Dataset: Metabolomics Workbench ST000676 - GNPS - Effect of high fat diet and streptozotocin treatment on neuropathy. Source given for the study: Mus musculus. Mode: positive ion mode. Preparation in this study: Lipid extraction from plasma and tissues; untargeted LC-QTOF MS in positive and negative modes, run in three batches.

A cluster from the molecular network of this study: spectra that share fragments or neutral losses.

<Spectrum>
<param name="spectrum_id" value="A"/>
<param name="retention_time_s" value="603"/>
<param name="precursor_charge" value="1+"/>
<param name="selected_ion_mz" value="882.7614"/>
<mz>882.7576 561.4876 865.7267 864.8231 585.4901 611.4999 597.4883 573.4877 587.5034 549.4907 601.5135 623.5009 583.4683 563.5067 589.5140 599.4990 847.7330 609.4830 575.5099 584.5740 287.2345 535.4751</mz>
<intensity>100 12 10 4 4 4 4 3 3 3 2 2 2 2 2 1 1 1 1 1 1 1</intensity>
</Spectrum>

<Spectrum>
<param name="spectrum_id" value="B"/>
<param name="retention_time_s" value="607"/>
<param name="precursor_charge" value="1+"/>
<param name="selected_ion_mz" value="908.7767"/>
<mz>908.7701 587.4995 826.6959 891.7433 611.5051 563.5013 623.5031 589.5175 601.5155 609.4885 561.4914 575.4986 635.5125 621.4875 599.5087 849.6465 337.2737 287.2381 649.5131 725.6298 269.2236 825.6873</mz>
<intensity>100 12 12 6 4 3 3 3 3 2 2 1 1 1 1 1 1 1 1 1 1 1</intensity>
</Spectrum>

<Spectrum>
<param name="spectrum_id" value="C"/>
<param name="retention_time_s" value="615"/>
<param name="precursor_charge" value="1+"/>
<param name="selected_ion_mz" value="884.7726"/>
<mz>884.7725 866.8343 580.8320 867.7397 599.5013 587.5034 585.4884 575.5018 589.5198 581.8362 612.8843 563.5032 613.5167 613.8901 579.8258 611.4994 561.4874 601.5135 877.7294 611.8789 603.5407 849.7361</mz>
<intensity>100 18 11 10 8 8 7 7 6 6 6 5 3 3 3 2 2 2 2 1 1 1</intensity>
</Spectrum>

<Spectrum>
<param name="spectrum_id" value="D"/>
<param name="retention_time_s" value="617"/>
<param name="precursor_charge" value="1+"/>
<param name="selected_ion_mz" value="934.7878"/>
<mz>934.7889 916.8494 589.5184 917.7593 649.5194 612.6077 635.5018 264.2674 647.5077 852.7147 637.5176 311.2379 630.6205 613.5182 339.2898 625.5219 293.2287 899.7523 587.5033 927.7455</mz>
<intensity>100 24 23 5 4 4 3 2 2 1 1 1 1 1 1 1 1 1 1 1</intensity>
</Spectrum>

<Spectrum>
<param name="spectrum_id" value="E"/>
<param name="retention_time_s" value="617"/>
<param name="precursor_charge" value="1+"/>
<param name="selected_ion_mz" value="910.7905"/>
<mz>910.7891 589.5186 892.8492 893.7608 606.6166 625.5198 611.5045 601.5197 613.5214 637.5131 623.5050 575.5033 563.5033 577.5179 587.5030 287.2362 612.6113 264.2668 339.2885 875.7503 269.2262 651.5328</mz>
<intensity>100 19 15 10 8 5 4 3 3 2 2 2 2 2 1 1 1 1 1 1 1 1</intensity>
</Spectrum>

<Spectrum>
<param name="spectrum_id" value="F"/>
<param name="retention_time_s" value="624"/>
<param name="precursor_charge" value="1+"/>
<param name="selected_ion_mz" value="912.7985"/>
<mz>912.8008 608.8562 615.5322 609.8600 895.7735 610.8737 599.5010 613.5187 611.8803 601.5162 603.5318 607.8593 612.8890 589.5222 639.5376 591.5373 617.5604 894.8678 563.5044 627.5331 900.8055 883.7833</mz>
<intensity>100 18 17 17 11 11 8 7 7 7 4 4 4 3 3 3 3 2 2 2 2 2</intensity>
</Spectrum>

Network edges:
F = C +C2H4 (28.0259)
C = A +H2 (2.0112)
E = A +C2H4 (28.0292)
B = A +C2H2 (26.0153)
D = E +C2 (23.9973)

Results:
F: [M+NH4]+ of TG 55:5, C58H102O6 (rule-based lipid annotation). Sum composition; the individual chains are not resolved.
C: [M+NH4]+ of TG 53:5, C56H98O6 (rule-based lipid annotation). Only the total of carbons and double bonds is known.
A: Ion formula C56H100NO6+; adduct and structure open.
E: Ion formula C58H104NO6+; adduct and structure open.
B: C58H102NO6+; most likely C58H98O6 as [M+NH4]+. No structure assigned.
D: triacylglycerol; TG 57:8; C60H100O6; [M+NH4]+.
